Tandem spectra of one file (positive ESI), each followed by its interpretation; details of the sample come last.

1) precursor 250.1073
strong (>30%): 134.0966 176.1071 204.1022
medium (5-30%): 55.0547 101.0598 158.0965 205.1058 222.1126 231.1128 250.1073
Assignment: The ion is C13H16NO4+. (p = 1.00). It comes off at 71 s.
Annotated peaks: 55.0547 = C4H7+; 101.0598 = C5H9O2+; 134.0966 = C9H12N+; 158.0965 = C11H12N+ (C2H4O4 lost); 176.1071 = C11H14NO+ (C2H2O3 lost); 204.1022 = C12H14NO2+ (CH2O2 lost); 222.1126 = C12H16NO3+ (CO lost); 250.1073 = C13H16NO4+ (precursor)

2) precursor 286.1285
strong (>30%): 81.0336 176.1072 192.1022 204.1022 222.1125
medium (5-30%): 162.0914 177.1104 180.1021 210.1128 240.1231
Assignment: Likely formula C13H19NO6 ([M+H]+, ion C13H20NO6+). (p = 0.94). It comes off at 72 s.
Annotated peaks: 81.0336 = C5H5O+; 162.0914 = C10H12NO+; 176.1072 = C11H14NO+; 180.1021 = C10H14NO2+; 192.1022 = C11H14NO2+ (C2H6O4 lost); 204.1022 = C12H14NO2+ (CH6O4 lost); 210.1128 = C11H16NO3+ (C2H4O3 lost); 222.1125 = C12H16NO3+ (CH2O2 + H2O lost); 240.1231 = C12H18NO4+ (CH2O2 lost)

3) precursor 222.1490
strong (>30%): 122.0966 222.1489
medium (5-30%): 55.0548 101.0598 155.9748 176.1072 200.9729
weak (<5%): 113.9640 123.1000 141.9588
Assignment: The ion is C13H20NO2+. (p = 0.98). It comes off at 73 s.
Annotated peaks: 55.0548 = C4H7+; 101.0598 = C5H9O2+; 122.0966 = C8H12N+; 176.1072 = C11H14NO+ (C2H6O lost); 222.1489 = C13H20NO2+ (precursor)

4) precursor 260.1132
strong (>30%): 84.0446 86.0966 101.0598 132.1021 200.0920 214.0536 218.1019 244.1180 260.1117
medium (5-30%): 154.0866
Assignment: Likely formula C11H17NO6 ([M+H]+, ion C11H18NO6+). Class: Carboxylic acids and derivatives. (p = 0.92). It comes off at 74 s.
Annotated peaks: 84.0446 = C4H6NO+; 86.0966 = C5H12N+; 101.0598 = C5H9O2+; 132.1021 = C6H14NO2+; 154.0866 = C8H12NO2+; 200.0920 = C9H14NO4+ (C2H4O2 lost); 218.1019 = C9H16NO5+ (C2H2O lost); 260.1117 = C11H18NO6+ (precursor)

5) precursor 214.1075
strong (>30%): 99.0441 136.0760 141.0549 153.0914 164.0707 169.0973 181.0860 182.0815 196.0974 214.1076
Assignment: The ion is C10H16NO4+. (p = 0.99). It comes off at 108 s.
Annotated peaks: 99.0441 = C5H7O2+; 136.0760 = C8H10NO+ (C2H6O3 lost); 141.0549 = C7H9O3+ (C3H7NO lost); 153.0914 = C9H13O2+ (CH3NO2 lost); 164.0707 = C9H10NO2+ (CH6O2 lost); 182.0815 = C9H12NO3+ (CH4O lost); 196.0974 = C10H14NO3+ (H2O lost); 214.1076 = C10H16NO4+ (precursor)

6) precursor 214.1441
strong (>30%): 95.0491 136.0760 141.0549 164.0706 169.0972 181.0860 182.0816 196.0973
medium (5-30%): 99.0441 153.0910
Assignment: The ion is C11H20NO3+. (p = 0.93). It comes off at 109 s.
Annotated peaks: 95.0491 = C6H7O+; 99.0441 = C5H7O2+; 141.0549 = C7H9O3+ (C4H11N lost); 153.0910 = C9H13O2+ (C2H7NO lost)

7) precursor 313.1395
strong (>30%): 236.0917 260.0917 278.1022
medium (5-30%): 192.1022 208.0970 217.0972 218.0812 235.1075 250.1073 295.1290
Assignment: Likely formula C14H20N2O6 ([M+H]+, ion C14H21N2O6+). (p = 0.83). It comes off at 114 s.
Annotated peaks: 192.1022 = C11H14NO2+; 208.0970 = C11H14NO3+; 217.0972 = C12H13N2O2+ (C2H8O4 lost); 218.0812 = C12H12NO3+ (C2H9NO3 lost); 235.1075 = C12H15N2O3+ (C2H6O3 lost); 236.0917 = C12H14NO4+ (C2H7NO2 lost); 250.1073 = C13H16NO4+ (CH5NO2 lost); 260.0917 = C14H14NO4+ (2 H2O + NH3 lost); 278.1022 = C14H16NO5+ (H2O + NH3 lost); 295.1290 = C14H19N2O5+ (H2O lost)

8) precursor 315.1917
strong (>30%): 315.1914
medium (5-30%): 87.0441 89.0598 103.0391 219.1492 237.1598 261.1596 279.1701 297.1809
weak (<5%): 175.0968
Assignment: Likely formula C15H26N2O5 ([M+H]+, ion C15H27N2O5+). (p = 0.91). It comes off at 118 s.
Annotated peaks: 87.0441 = C4H7O2+; 89.0598 = C4H9O2+; 103.0391 = C4H7O3+; 175.0968 = C8H15O4+; 219.1492 = C13H19N2O+ (C2H8O4 lost); 237.1598 = C13H21N2O2+ (C2H6O3 lost); 261.1596 = C15H21N2O2+ (3 H2O lost); 279.1701 = C15H23N2O3+ (2 H2O lost); 297.1809 = C15H25N2O4+ (H2O lost); 315.1914 = C15H27N2O5+ (precursor)

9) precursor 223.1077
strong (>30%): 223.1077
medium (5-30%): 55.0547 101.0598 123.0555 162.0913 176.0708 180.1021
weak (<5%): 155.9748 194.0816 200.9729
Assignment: The ion is C11H15N2O3+. (p = 0.95). It comes off at 121 s.
Annotated peaks: 55.0547 = C4H7+; 101.0598 = C5H9O2+; 123.0555 = C6H7N2O+; 162.0913 = C10H12NO+ (CH3NO2 lost); 176.0708 = C10H10NO2+ (CH5NO lost); 180.1021 = C10H14NO2+ (HNCO lost); 194.0816 = C10H12NO3+ (CH3N lost); 223.1077 = C11H15N2O3+ (precursor)

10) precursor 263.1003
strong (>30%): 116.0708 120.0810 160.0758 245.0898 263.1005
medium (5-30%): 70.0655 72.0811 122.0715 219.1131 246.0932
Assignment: The ion is C11H16N2NaO4+. This ion alone may not settle the call. (p = 0.92). It comes off at 122 s.
Annotated peaks: 70.0655 = C4H8N+; 72.0811 = C4H10N+; 116.0708 = C5H10NO2+; 120.0810 = C8H10N+; 160.0758 = C10H10NO+; 245.0898 = C11H14N2NaO3+ (H2O lost); 263.1005 = C11H16N2NaO4+ (precursor)

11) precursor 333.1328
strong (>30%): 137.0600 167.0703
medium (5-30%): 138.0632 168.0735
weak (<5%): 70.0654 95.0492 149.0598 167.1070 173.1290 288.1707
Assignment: Level 3: related to the [M+H]+ ion of Epiafzelechin Trimethyl Ether, COc1ccc(C2Oc3cc(OC)cc(OC)c3CC2O)cc1, with +O (+15.9949 Da). That gives C18H20O6 ([M+H]+). The scaffold is a hypothesis. It comes off at 129 s.
Annotated peaks: 95.0492 = C6H7O+; 137.0600 = C8H9O2+; 167.0703 = C9H11O3+

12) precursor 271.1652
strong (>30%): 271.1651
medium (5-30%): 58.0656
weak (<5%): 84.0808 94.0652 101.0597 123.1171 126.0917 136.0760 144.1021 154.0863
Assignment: Tentative composition C13H23N2O4+. (p = 0.60). It comes off at 131 s.
Annotated peaks: 58.0656 = C3H8N+; 84.0808 = C5H10N+; 94.0652 = C6H8N+; 101.0597 = C5H9O2+; 123.1171 = C9H15+; 126.0917 = C7H12NO+; 136.0760 = C8H10NO+; 144.1021 = C7H14NO2+; 154.0863 = C8H12NO2+; 271.1651 = C13H23N2O4+ (precursor)
